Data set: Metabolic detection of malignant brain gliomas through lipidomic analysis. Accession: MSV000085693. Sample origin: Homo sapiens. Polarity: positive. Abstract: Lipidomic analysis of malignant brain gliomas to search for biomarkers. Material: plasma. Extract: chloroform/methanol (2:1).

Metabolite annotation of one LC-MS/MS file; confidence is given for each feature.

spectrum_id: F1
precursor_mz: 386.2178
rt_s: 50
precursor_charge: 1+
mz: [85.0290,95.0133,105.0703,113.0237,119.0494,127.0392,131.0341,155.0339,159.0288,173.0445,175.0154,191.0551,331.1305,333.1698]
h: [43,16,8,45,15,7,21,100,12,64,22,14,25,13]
ion: ["C4H5O2+","C5H3O2+","C8H9+","C5H5O3+","C8H7O+","C6H7O3+","C5H7O4+","C7H7O4+","C6H7O5+","C7H9O5+",null,"C7H11O6+",null,"C19H25O5+ loss of 2 H2O + NH3"]
Assignment: C19H32NO7+; most likely C19H28O7 as [M+NH4]+. No structure assigned. Likely class: Organooxygen compounds.
Candidates for C19H28O7 [M+NH4]+, with the chance of each: COC(=O)C1OC(Oc2c(C(C)C)cccc2C(C)C)C(O)C(O)C1O (in silico), p=0.19 | not listed, p=0.81

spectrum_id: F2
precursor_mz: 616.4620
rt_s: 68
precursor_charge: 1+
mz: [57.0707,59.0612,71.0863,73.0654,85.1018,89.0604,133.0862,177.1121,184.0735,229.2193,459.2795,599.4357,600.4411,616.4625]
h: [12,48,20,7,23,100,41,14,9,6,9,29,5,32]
ion: ["C4H9+",null,"C5H11+","C4H9O+","C6H13+","C4H9O2+","C6H13O3+","C8H17O4+",null,null,"C20H43O11+","C30H63O11+ loss of NH3",null,"C30H66NO11+ (precursor)"]
Assignment: C30H66NO11+; most likely C30H62O11 as [M+NH4]+. No structure assigned.
Candidates for C30H62O11 [M+NH4]+, with the chance of each: CCCCCCCCCCOCCOCCOCCOCCOCCOCCOCCOCCOCCOCCO, p=0.46 | not listed, p=0.54

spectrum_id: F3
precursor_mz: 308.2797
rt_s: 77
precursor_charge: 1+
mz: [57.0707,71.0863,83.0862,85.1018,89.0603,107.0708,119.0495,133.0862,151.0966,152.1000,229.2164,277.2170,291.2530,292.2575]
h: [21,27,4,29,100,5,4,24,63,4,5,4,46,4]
ion: ["C4H9+","C5H11+",null,"C6H13+",null,"C4H11O3+",null,null,"C6H15O4+",null,"C14H29O2+ loss of C2H9NO2",null,"C16H35O4+ loss of NH3",null]
Assignment: C16H38NO4+; most likely C16H34O4 as [M+NH4]+. No structure assigned.
Candidates for C16H34O4 [M+NH4]+, with the chance of each: 2-[2-(2-decoxyethoxy)ethoxy]ethanol, CCCCCCCCCCOCCOCCOCCO, p=0.49 | 2-[2-[2-(8-methylnonoxy)ethoxy]ethoxy]ethanol, CC(C)CCCCCCCOCCOCCOCCO, p=0.14 | 2-[2-[2-(3-methylnonoxy)ethoxy]ethoxy]ethanol, CCCCCCC(C)CCOCCOCCOCCO, p=0.06 | 2-[2-[2-(7-methylnonoxy)ethoxy]ethoxy]ethanol, CCC(C)CCCCCCOCCOCCOCCO, p=0.04 | not listed, p=0.27

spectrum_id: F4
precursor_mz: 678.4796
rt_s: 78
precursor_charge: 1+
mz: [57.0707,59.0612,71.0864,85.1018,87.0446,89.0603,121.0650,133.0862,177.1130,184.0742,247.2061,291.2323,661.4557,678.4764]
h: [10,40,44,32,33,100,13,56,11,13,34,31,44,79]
ion: ["C4H9+",null,"C5H11+","C6H13+","C4H7O2+","C4H9O2+","C8H9O+","C6H13O3+","C8H17O4+","C9H12O4+•","C17H27O+","C19H31O2+","C35H65O11+ loss of NH3","C35H68NO11+ (precursor)"]
Assignment: The ion is C35H68NO11+.

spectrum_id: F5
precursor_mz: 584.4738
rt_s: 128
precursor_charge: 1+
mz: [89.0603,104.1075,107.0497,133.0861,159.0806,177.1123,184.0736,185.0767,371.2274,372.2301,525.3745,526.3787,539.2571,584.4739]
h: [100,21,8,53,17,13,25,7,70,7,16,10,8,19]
ion: ["C4H9O2+",null,"C7H7O+","C6H13O3+","C11H11O+","C8H17O4+","C9H12O4+•",null,"C16H35O9+",null,null,null,null,"C30H66NO9+ (precursor)"]
Assignment: The ion is C30H66NO9+.

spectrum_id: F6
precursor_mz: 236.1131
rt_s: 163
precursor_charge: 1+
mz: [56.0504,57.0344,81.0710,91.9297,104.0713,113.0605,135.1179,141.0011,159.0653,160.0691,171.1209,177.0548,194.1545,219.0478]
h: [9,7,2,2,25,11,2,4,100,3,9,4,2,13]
ion: [null,"C3H5O+",null,null,null,"C6H9O2+",null,null,"C7H11O4+ loss of C2H7NO2",null,null,null,null,null]
Assignment: The ion is C9H18NO6+.

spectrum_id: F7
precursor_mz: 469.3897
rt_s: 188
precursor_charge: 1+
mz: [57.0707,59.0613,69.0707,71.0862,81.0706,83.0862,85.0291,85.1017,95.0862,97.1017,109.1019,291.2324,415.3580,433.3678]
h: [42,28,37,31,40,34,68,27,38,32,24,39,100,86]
ion: ["C4H9+",null,"C5H9+","C5H11+","C6H9+","C6H11+","C4H5O2+","C6H13+","C7H11+","C7H13+","C8H13+",null,"C28H47O2+ loss of 3 H2O","C28H49O3+ loss of 2 H2O"]
Assignment: Ion C28H53O5+; neutral C28H52O5, RDBE 3; structure open.

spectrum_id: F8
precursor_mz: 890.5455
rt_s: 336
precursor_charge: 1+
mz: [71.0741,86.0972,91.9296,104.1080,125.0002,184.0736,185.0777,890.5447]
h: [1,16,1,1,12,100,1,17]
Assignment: Unknown.

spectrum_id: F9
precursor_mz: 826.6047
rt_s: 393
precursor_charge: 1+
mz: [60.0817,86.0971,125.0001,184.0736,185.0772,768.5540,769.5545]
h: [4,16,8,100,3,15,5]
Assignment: No annotation.

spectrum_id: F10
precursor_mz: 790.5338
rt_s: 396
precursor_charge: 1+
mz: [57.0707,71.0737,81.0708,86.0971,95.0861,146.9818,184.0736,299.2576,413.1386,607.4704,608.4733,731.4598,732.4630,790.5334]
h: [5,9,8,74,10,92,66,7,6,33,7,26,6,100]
ion: ["C4H9+",null,"C6H9+","C5H12N+","C7H11+","C2H5NaO4P+",null,"C18H35O3+",null,null,null,null,null,"C43H78NNaO8P+ (precursor)"]
Assignment: C43H78NNaO8P+; most likely C43H78NO8P as [M+Na]+. No structure assigned.

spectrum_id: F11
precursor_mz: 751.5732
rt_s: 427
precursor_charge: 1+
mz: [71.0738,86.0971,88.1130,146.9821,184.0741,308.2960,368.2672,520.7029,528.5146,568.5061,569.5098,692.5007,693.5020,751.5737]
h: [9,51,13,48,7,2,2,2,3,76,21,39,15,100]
ion: [null,"C5H12N+","C5H14N+","C2H5NaO4P+",null,null,null,null,null,null,null,"C38H72NNaO6P+ loss of C3H9N",null,"C41H81N2NaO6P+ (precursor)"]
Assignment: The ion is C41H81N2NaO6P+. Likely class: Sphingolipids.

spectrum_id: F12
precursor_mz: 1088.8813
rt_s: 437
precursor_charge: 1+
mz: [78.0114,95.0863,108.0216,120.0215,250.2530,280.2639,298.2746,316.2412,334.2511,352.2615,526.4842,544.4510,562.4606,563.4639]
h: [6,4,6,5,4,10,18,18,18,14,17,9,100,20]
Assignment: Unknown.

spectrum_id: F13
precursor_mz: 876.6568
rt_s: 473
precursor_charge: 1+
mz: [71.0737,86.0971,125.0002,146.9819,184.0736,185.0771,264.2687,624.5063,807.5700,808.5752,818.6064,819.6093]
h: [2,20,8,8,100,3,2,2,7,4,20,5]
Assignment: No confident match or formula.

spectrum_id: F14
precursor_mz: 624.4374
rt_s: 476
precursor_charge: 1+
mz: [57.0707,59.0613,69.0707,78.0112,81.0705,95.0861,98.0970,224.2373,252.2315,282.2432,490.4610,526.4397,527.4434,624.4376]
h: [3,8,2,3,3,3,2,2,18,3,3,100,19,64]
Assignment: Unassigned.

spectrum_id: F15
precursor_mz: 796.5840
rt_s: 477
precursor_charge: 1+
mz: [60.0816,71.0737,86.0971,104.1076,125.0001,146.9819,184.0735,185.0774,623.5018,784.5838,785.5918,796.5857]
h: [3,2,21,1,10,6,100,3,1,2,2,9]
ion: [null,null,"C5H12N+",null,"C2H6O4P+",null,"C5H15NO4P+",null,null,null,null,"C45H83NO8P+ (precursor)"]
Assignment: C45H83NO8P+; most likely C45H82NO8P as [M+H]+. No structure assigned.

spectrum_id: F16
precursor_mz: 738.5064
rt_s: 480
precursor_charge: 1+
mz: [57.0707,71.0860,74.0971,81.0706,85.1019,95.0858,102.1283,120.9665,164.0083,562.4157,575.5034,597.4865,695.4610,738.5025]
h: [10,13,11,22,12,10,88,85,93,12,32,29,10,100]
ion: ["C4H9+","C5H11+","C4H12N+","C6H9+","C6H13+","C7H11+","C6H16N+",null,"C2H8NNaO4P+",null,null,"C37H66NaO4+","C37H69NaO8P+ loss of C2H5N","C39H74NNaO8P+ (precursor)"]
Assignment: The ion is C39H74NNaO8P+. Likely class: Glycerophospholipids. Another ion of the same compound would help confirm this.

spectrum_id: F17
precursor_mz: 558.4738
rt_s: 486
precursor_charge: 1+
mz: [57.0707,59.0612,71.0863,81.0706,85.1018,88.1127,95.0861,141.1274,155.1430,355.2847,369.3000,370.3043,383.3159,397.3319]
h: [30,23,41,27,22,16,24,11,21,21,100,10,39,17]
ion: ["C4H9+",null,"C5H11+","C6H9+","C6H13+",null,"C7H11+","C9H17O+","C10H19O+","C21H39O4+","C22H41O4+",null,"C23H43O4+","C24H45O4+"]
Assignment: C32H64NO6+; most likely C32H60O6 as [M+NH4]+. No structure assigned.

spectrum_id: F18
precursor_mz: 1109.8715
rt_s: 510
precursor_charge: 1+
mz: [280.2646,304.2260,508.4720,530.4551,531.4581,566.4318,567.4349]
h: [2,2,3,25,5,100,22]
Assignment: Unassigned.

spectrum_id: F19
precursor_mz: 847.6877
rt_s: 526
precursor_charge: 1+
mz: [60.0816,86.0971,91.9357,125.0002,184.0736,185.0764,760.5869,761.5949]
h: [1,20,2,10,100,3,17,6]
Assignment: Not annotated.

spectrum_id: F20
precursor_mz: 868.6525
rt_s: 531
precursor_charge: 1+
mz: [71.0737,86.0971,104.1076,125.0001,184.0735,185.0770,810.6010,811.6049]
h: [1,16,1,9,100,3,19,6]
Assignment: No annotation.

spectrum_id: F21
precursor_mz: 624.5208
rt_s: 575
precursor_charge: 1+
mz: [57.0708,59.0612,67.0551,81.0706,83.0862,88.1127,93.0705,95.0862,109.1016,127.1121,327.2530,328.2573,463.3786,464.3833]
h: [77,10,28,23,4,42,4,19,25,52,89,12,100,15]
ion: ["C4H9+",null,"C5H7+","C6H9+",null,null,null,"C7H11+","C8H13+","C8H15O+","C19H35O4+",null,"C29H51O4+",null]
Assignment: The ion is C37H70NO6+. Likely class: Glycerolipids.

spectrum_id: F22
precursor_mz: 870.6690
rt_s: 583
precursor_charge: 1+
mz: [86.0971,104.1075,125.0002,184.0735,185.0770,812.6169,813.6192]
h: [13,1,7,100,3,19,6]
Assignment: No annotation.

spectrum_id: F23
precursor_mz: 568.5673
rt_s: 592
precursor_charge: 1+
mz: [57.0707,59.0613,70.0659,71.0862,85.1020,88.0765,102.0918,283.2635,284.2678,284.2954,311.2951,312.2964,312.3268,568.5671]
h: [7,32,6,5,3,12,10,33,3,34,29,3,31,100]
ion: ["C4H9+",null,null,"C5H11+","C6H13+",null,null,"C18H35O2+",null,"C18H38NO+","C20H39O2+",null,"C20H42NO+","C36H74NO3+ (precursor)"]
Assignment: The ion is C36H74NO3+.

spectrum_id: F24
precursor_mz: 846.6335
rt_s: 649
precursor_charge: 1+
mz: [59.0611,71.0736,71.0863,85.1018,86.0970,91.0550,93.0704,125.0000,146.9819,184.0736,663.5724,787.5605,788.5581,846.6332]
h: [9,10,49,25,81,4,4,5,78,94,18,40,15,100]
ion: [null,null,"C5H11+","C6H13+","C5H12N+","C7H7+","C7H9+",null,"C2H5NaO4P+",null,null,"C45H81NaO7P+ loss of C3H9N","C44H80NNaO7P+ loss of C4H10","C48H90NNaO7P+ (precursor)"]
Assignment: The ion is C48H90NNaO7P+. Another ion of the same compound would help confirm this.

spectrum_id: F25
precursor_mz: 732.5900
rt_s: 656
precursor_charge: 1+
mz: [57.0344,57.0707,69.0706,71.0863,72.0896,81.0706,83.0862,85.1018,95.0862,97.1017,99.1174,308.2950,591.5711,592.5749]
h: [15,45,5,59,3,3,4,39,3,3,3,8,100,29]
ion: ["C3H5O+","C4H9+","C5H9+","C5H11+",null,null,null,"C6H13+",null,null,null,"C20H38NO+","C39H75O3+",null]
Assignment: The ion is C41H83NO7P+.

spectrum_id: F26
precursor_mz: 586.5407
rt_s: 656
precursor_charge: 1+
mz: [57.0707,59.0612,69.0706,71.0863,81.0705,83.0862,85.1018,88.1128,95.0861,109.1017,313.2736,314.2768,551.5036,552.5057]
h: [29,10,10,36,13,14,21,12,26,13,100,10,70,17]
ion: ["C4H9+",null,"C5H9+","C5H11+","C6H9+","C6H11+","C6H13+",null,"C7H11+","C8H13+","C19H37O3+",null,"C35H67O4+ loss of H2O + NH3",null]
Assignment: The ion is C35H72NO5+.

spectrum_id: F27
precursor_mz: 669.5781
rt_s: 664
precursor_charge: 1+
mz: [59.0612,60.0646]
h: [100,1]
ion: ["C2H7N2+",null]
Assignment: The ion is C39H77N2O6+. Another ion of the same compound would help confirm this.

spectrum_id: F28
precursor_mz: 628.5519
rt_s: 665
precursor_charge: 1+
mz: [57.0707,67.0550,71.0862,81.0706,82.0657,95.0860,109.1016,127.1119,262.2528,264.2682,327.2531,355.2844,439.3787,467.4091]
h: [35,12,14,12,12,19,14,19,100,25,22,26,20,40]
ion: ["C4H9+","C5H7+","C5H11+","C6H9+",null,"C7H11+","C8H13+","C8H15O+","C18H32N+","C18H34N+","C19H35O4+","C21H39O4+","C27H51O4+","C29H55O4+"]
Assignment: The ion is C37H74NO6+.

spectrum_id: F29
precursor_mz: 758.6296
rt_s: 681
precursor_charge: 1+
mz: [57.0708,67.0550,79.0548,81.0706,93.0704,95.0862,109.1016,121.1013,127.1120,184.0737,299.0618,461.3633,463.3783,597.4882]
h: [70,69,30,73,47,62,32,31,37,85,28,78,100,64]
ion: ["C4H9+","C5H7+","C6H7+","C6H9+","C7H9+","C7H11+","C8H13+","C9H13+","C8H15O+","C9H12O4+•",null,"C29H49O4+","C29H51O4+","C39H65O4+"]
Assignment: Precursor ion composition C47H84NO6+; no structure assigned.

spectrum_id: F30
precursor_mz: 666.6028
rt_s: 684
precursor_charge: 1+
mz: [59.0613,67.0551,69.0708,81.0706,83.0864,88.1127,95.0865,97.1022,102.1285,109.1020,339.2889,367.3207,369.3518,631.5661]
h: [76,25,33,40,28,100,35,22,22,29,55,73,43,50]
ion: [null,"C5H7+","C5H9+","C6H9+","C6H11+",null,"C7H11+","C7H13+",null,"C8H13+","C21H39O3+","C23H43O3+",null,"C41H75O4+ loss of H2O + NH3"]
Assignment: The ion is C41H80NO5+. Likely class: Glycerolipids.

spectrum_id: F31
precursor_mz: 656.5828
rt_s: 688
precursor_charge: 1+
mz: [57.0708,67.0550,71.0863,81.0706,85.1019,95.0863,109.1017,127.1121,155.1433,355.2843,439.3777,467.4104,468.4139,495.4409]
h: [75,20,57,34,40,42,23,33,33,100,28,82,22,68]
ion: ["C4H9+","C5H7+","C5H11+","C6H9+","C6H13+","C7H11+","C8H13+","C8H15O+","C10H19O+","C21H39O4+","C27H51O4+","C29H55O4+",null,"C31H59O4+"]
Assignment: triacylglycerol; TG 36:0; C39H74O6; [M+NH4]+.

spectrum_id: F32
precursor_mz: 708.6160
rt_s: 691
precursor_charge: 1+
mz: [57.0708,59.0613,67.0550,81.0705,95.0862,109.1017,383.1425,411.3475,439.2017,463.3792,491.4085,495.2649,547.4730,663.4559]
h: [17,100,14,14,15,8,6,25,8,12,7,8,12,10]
ion: ["C4H9+",null,"C5H7+","C6H9+","C7H11+","C8H13+",null,"C25H47O4+",null,"C29H51O4+","C31H55O4+",null,"C35H63O4+",null]
Assignment: Level 3: TG 40:2 | C43H78O6 | [M+NH4]+.

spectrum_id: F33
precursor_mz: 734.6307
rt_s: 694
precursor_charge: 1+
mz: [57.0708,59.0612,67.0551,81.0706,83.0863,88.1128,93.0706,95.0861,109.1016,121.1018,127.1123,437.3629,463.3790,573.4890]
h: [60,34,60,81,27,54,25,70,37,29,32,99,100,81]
ion: ["C4H9+",null,"C5H7+","C6H9+","C6H11+",null,"C7H9+","C7H11+","C8H13+","C9H13+","C8H15O+","C27H49O4+","C29H51O4+","C37H65O4+"]
Assignment: The ion is C45H84NO6+. Likely class: Glycerolipids.
